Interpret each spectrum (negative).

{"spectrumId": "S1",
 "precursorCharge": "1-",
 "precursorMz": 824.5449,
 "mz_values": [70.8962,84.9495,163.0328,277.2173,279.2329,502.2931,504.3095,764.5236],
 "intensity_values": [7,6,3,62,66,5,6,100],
 "label": ["","","","C18H29O2-","C18H31O2-","C25H45NO7P-","C25H47NO7P-","C43H75NO8P-"]}
Result: phosphatidylcholine; PC 18:2_18:3; C44H78NO8P; [M+HCOO]-. Retention time: 703 s. Collision energy 21.5.

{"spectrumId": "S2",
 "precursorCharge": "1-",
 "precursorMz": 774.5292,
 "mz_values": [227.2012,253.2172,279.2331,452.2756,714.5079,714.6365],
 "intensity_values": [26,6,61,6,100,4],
 "label": ["C14H27O2-","C16H29O2-","C18H31O2-","","C39H73NO8P-",""]}
Result: Head-group and chain ions give phosphatidylcholine: PC 14:0_18:2, C40H76NO8P, [M+HCOO]-. Retention time: 703 s. Collision energy 21.5.

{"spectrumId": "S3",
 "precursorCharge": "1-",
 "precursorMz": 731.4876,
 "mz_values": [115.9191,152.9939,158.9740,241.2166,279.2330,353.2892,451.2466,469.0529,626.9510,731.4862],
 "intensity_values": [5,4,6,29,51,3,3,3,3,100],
 "label": ["","","","C15H29O2-","C18H31O2-","","C21H40O8P-","","","precursor"]}
Result: C39H72O10P-; most likely C39H73O10P as [M-H]-. No structure assigned. Likely class: Glycerophospholipids. (p = 0.95). Retention time: 703 s. Collision energy 21.5.

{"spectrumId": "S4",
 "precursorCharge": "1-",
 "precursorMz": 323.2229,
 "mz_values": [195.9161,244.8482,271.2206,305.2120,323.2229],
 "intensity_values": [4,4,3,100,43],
 "label": ["","","","C19H29O3-","precursor"]}
Result: Ion formula C19H31O4-; adduct and structure open. (p = 0.97). Retention time: 705 s. Collision energy 21.5.

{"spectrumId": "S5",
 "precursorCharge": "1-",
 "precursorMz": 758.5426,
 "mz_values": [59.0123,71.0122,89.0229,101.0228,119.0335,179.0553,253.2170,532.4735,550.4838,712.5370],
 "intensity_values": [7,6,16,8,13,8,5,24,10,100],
 "label": ["","","","","","C6H11O6-","C16H29O2-","C34H62NO3-","C34H64NO4-","C40H74NO9-"]}
Result: Ion formula C41H76NO11-; adduct and structure open. Likely class: Sphingolipids. (p = 1.00). Retention time: 708 s. Collision energy 21.5.

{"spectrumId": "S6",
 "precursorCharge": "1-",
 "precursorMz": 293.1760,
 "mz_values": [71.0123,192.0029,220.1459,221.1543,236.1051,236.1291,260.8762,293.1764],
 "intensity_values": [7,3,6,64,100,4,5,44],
 "label": ["","","","C14H21O2-","C13H16O4-•","","","precursor"]}
Result: C17H25O4-; most likely C17H26O4 as [M-H]-. No structure assigned. (p = 0.99). Retention time: 711 s. Collision energy 21.5.
Ranked candidates for C17H26O4 [M-H]-: 0.37 CC(C)(C)C1=CC(O)(CCC(=O)O)C=C(C(C)(C)C)C1=O | 0.04 CCOC(=O)C1=CC(O)(C(C)(C)C)C(=O)C(C(C)(C)C)=C1 | 0.04 (3,5-ditert-butyl-4-hydroxyphenyl) 3-hydroxypropanoate, CC(C)(C)c1cc(OC(=O)CCO)cc(C(C)(C)C)c1O | 0.55 something else

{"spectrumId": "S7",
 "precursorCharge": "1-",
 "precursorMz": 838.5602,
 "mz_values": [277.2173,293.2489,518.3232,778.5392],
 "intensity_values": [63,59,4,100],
 "label": ["C18H29O2-","C19H33O2-","","C44H77NO8P-"]}
Result: Lipid: PC 18:3_19:2 (C45H80NO8P, [M+HCOO]-). Retention time: 713 s. Collision energy 21.5.

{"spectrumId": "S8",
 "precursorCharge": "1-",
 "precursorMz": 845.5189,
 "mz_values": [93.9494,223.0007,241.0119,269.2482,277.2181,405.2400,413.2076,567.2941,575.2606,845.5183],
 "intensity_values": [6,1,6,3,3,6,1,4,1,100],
 "label": ["","C6H8O7P-","C6H10O8P-","C17H33O2-","C18H29O2-","C20H38O6P-","","C26H48O11P-","","precursor"]}
Result: Fragments are those of a phosphatidylinositol. Mass fits PI 17:0_18:3, C44H79O13P, as [M-H]-. Retention time: 714 s. Collision energy 21.5.

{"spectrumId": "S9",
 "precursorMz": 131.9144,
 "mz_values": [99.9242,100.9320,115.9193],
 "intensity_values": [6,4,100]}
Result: Unknown. Retention time: 716 s. Collision energy 21.5.

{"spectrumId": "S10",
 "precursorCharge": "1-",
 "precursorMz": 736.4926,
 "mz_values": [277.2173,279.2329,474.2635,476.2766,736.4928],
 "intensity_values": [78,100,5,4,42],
 "label": ["C18H29O2-","C18H31O2-","C23H41NO7P-","","precursor"]}
Result: [M-H]- of PE 18:2_18:3, C41H72NO8P (rule-based lipid annotation). Retention time: 719 s. Collision energy 21.5.

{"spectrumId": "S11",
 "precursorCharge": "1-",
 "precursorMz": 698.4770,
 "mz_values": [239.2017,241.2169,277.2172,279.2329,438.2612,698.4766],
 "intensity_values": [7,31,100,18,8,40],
 "label": ["C15H27O2-","C15H29O2-","C18H29O2-","C18H31O2-","C20H41NO7P-","precursor"]}
Result: phosphatidylethanolamine; PE 15:0_18:3; C38H70NO8P; [M-H]-. Retention time: 721 s. Collision energy 21.5.

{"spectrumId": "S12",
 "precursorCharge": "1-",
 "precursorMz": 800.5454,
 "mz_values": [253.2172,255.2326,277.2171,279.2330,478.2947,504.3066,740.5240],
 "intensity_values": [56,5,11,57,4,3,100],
 "label": ["C16H29O2-","C16H31O2-","C18H29O2-","C18H31O2-","","","C41H75NO8P-"]}
Result: PC 16:1_18:2, C42H78NO8P, [M+HCOO]-; phosphatidylcholine by its class-specific fragments. Retention time: 721 s. Collision energy 21.5.

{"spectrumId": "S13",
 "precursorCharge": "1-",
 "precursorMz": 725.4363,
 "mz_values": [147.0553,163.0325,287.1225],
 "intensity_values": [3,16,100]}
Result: Not annotated. Retention time: 721 s. Collision energy 21.5.

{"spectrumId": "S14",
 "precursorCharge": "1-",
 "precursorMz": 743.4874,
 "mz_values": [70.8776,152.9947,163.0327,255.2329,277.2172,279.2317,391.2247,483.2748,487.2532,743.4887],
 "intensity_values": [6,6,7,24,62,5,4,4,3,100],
 "label": ["","","","C16H31O2-","C18H29O2-","","C19H36O6P-","","","precursor"]}
Result: PG 16:0_18:3, C40H73O10P, [M-H]-; phosphatidylglycerol (or its isomer BMP) by its class-specific fragments. Retention time: 722 s. Collision energy 21.5.

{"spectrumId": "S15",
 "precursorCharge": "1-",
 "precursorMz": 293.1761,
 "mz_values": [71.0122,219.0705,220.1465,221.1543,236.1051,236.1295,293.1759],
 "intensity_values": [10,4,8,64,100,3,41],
 "label": ["","","","C14H21O2-","C13H16O4-•","","precursor"]}
Result: Ion formula C17H25O4-; adduct and structure open. (p = 1.00). Retention time: 722 s. Collision energy 21.5.

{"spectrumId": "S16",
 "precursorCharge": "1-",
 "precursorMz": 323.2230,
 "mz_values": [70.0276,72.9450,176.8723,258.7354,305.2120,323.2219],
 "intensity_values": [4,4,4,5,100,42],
 "label": ["","","","","C19H29O3-","precursor"]}
Result: Ion formula C19H31O4-; adduct and structure open. (p = 0.98). Retention time: 723 s. Collision energy 21.5.

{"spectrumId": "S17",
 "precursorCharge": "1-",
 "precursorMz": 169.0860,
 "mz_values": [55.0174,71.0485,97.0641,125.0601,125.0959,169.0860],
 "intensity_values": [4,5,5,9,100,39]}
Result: Unassigned. Retention time: 724 s. Collision energy 21.5.

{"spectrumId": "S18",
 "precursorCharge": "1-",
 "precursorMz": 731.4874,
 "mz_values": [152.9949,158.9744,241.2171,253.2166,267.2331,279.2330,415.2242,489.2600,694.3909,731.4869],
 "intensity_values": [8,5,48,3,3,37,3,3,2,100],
 "label": ["C3H6O5P-","","C15H29O2-","C16H29O2-","C17H31O2-","C18H31O2-","C21H36O6P-","","","precursor"]}
Result: Fragments are those of a phosphatidylglycerol (or its isomer BMP). Mass fits PG 15:0_18:2, C39H73O10P, as [M-H]-. Retention time: 725 s. Collision energy 21.5.

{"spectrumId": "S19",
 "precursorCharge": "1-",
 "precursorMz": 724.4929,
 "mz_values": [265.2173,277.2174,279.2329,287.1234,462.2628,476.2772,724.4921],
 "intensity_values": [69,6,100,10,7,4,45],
 "label": ["C17H29O2-","C18H29O2-","C18H31O2-","","C22H41NO7P-","C23H43NO7P-","precursor"]}
Result: [M-H]- of PE 17:2_18:2, C40H72NO8P (rule-based lipid annotation). Retention time: 727 s. Collision energy 21.5.

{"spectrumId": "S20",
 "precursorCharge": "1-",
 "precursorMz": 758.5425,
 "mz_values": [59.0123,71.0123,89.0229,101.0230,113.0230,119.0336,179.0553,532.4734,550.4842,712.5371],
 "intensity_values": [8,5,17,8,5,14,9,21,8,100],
 "label": ["","","","","","","C6H11O6-","C34H62NO3-","C34H64NO4-","C40H74NO9-"]}
Result: Ion formula C41H76NO11-; adduct and structure open. Likely class: Sphingolipids. (p = 1.00). Retention time: 729 s. Collision energy 21.5.

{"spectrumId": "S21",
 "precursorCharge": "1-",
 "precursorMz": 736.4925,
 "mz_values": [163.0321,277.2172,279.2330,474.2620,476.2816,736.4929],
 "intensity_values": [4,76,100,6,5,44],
 "label": ["","C18H29O2-","C18H31O2-","C23H41NO7P-","","precursor"]}
Result: phosphatidylethanolamine; PE 18:2_18:3; C41H72NO8P; [M-H]-. Retention time: 730 s. Collision energy 21.5.

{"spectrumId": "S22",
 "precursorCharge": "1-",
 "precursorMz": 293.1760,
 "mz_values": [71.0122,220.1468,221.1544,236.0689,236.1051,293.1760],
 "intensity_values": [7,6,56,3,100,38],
 "label": ["","","C14H21O2-","","C13H16O4-•","precursor"]}
Result: C17H25O4-; most likely C17H26O4 as [M-H]-. No structure assigned. (p = 0.99). Retention time: 733 s. Collision energy 21.5.
Ranked candidates for C17H26O4 [M-H]-: 0.37 CC(C)(C)C1=CC(O)(CCC(=O)O)C=C(C(C)(C)C)C1=O | 0.04 CCOC(=O)C1=CC(O)(C(C)(C)C)C(=O)C(C(C)(C)C)=C1 | 0.04 (3,5-ditert-butyl-4-hydroxyphenyl) 3-hydroxypropanoate, CC(C)(C)c1cc(OC(=O)CCO)cc(C(C)(C)C)c1O | 0.55 something else

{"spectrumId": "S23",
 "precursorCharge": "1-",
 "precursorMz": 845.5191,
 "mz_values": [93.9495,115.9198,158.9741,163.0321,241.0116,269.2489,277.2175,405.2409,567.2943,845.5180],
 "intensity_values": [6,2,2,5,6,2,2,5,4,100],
 "label": ["","","","","C6H10O8P-","C17H33O2-","C18H29O2-","C20H38O6P-","C26H48O11P-","precursor"]}
Result: Fragments are those of a phosphatidylinositol. Mass fits PI 17:0_18:3, C44H79O13P, as [M-H]-. Chain lengths come from the fragments; sn-positions and double-bond positions are open. Retention time: 736 s. Collision energy 21.5.

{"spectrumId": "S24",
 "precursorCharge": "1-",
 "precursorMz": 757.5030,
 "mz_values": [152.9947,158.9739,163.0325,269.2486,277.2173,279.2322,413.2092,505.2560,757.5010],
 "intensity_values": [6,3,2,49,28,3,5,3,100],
 "label": ["","","","C17H33O2-","C18H29O2-","C18H31O2-","C21H34O6P-","C24H42O9P-","precursor"]}
Result: Level 3: PG 17:0_18:3 | C41H75O10P | [M-H]-. Double-bond positions are not determined. Retention time: 743 s. Collision energy 21.5.

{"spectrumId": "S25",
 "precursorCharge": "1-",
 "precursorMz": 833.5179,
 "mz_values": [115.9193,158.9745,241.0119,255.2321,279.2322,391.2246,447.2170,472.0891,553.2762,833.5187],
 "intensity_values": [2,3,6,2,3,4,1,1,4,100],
 "label": ["","","C6H10O8P-","C16H31O2-","C18H31O2-","C19H36O6P-","C28H31O5-","","","precursor"]}
Result: Lipid: PI 16:0_18:2 (C43H79O13P, [M-H]-). Chain lengths come from the fragments; sn-positions and double-bond positions are open. Retention time: 743 s. Collision energy 21.5.

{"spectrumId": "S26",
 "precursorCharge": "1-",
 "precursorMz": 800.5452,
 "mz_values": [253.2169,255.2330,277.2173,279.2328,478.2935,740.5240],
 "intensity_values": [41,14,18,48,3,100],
 "label": ["C16H29O2-","C16H31O2-","C18H29O2-","C18H31O2-","","C41H75NO8P-"]}
Result: PC 34:3, C42H78NO8P, [M+HCOO]-; phosphatidylcholine by its class-specific fragments. Retention time: 744 s. Collision energy 21.5.

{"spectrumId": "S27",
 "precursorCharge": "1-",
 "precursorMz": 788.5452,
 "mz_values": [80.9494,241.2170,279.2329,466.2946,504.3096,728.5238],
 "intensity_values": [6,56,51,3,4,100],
 "label": ["","C15H29O2-","C18H31O2-","","","C40H75NO8P-"]}
Result: [M+HCOO]- of PC 15:0_18:2, C41H78NO8P (rule-based lipid annotation). Retention time: 744 s. Collision energy 21.5.

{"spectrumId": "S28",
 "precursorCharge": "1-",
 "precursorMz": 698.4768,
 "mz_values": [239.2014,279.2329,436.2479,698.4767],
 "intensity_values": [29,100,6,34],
 "label": ["C15H27O2-","C18H31O2-","C20H39NO7P-","precursor"]}
Result: phosphatidylethanolamine; PE 15:1_18:2; C38H70NO8P; [M-H]-. Retention time: 744 s. Collision energy 21.5.

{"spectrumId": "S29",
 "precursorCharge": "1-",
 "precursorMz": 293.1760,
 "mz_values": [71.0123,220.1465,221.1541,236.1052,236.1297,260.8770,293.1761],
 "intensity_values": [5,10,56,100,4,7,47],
 "label": ["","","C14H21O2-","C13H16O4-•","","","precursor"]}
Result: C17H25O4-; most likely C17H26O4 as [M-H]-. No structure assigned. (p = 0.99). Retention time: 744 s. Collision energy 21.5.
Ranked candidates for C17H26O4 [M-H]-: 0.37 CC(C)(C)C1=CC(O)(CCC(=O)O)C=C(C(C)(C)C)C1=O | 0.04 CCOC(=O)C1=CC(O)(C(C)(C)C)C(=O)C(C(C)(C)C)=C1 | 0.04 (3,5-ditert-butyl-4-hydroxyphenyl) 3-hydroxypropanoate, CC(C)(C)c1cc(OC(=O)CCO)cc(C(C)(C)C)c1O | 0.55 something else

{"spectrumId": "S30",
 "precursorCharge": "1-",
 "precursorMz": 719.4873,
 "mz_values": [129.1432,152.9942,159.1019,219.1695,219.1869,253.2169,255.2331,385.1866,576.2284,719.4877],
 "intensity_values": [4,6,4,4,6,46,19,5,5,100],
 "label": ["","","C8H15O3-","","","C16H29O2-","C16H31O2-","","","precursor"]}
Result: C38H72O10P-; most likely C38H73O10P as [M-H]-. No structure assigned. Likely class: Glycerophospholipids. (p = 0.95). Retention time: 751 s. Collision energy 21.5.

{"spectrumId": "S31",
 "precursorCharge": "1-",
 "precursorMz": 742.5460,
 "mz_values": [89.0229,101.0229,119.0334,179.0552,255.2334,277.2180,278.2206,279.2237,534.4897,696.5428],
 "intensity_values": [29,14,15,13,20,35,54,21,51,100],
 "label": ["","","","C6H11O6-","C16H31O2-","C18H29O2-","","","C34H64NO3-","C40H74NO8-"]}
Result: Ion formula C41H76NO10-; adduct and structure open. Likely class: Sphingolipids. (p = 0.98). Retention time: 751 s. Collision energy 21.5.

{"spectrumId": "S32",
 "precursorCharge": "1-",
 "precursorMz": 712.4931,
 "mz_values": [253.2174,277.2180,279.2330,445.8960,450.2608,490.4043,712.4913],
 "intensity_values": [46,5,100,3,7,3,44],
 "label": ["C16H29O2-","C18H29O2-","C18H31O2-","","","","precursor"]}
Result: C39H71NO8P-; most likely C39H72NO8P as [M-H]-. No structure assigned. Likely class: Glycerophospholipids. (p = 0.99). Retention time: 752 s. Collision energy 21.5.

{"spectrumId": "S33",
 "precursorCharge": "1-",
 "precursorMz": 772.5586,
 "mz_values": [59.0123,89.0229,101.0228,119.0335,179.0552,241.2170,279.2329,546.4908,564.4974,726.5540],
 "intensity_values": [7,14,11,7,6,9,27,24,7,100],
 "label": ["","","","","C6H11O6-","C15H29O2-","C18H31O2-","","","C41H76NO9-"]}
Result: Ion formula C42H78NO11-; adduct and structure open. Likely class: Sphingolipids. (p = 0.98). Retention time: 754 s. Collision energy 21.5.

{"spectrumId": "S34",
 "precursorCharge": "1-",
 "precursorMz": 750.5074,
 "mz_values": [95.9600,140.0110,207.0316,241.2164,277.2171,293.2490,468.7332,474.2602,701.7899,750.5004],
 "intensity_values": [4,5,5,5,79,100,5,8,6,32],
 "label": ["","C2H7NO4P-","","C15H29O2-","C18H29O2-","C19H33O2-","","","","precursor"]}
Result: PE 18:3_19:2, C42H74NO8P, [M-H]-; phosphatidylethanolamine by its class-specific fragments. Double-bond positions are not determined. Retention time: 755 s. Collision energy 21.5.

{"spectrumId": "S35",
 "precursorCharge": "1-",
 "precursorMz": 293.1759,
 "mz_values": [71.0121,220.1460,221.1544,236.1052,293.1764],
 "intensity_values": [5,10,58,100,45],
 "label": ["","C14H20O2-•","C14H21O2-","C13H16O4-•","precursor"]}
Result: C17H25O4-; most likely C17H26O4 as [M-H]-. No structure assigned. (p = 0.99). Retention time: 755 s. Collision energy 21.5.
Ranked candidates for C17H26O4 [M-H]-: 0.37 CC(C)(C)C1=CC(O)(CCC(=O)O)C=C(C(C)(C)C)C1=O | 0.04 CCOC(=O)C1=CC(O)(C(C)(C)C)C(=O)C(C(C)(C)C)=C1 | 0.04 (3,5-ditert-butyl-4-hydroxyphenyl) 3-hydroxypropanoate, CC(C)(C)c1cc(OC(=O)CCO)cc(C(C)(C)C)c1O | 0.55 something else

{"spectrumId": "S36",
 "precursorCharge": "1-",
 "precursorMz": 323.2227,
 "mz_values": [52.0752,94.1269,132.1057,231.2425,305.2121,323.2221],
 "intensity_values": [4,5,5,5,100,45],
 "label": ["","","","","C19H29O3-","precursor"]}
Result: Ion formula C19H31O4-; adduct and structure open. (p = 0.97). Retention time: 759 s. Collision energy 21.5.

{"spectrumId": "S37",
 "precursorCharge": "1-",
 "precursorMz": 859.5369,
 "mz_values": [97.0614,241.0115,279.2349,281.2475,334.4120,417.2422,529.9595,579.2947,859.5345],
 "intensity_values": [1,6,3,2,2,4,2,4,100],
 "label": ["","C6H10O8P-","","","","","","C27H48O11P-","precursor"]}
Result: C45H80O13P-; most likely C45H81O13P as [M-H]-. No structure assigned. Likely class: Glycerophospholipids. (p = 0.96). Retention time: 762 s. Collision energy 21.5.

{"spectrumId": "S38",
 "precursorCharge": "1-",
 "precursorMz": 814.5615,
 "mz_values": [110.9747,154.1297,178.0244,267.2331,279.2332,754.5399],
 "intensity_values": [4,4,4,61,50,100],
 "label": ["","","","C17H31O2-","C18H31O2-","C42H77NO8P-"]}
Result: Fragments are those of a phosphatidylcholine. Mass fits PC 17:1_18:2, C43H80NO8P, as [M+HCOO]-. Double-bond positions are not determined. Retention time: 764 s. Collision energy 21.5.

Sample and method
Species: Solanum lycopersicum
Mass spectrometer: Thermo Q Exactive Plus Orbitrap
Study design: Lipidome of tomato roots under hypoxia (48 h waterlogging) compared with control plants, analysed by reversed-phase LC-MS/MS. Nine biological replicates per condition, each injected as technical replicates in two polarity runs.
Run details: extract: isopropanol/chloroform/methanol lipid extraction; method: C30 reversed phase, negative mode; material: roots; treatment: control (no waterlogging); strain: Moneymaker
Project: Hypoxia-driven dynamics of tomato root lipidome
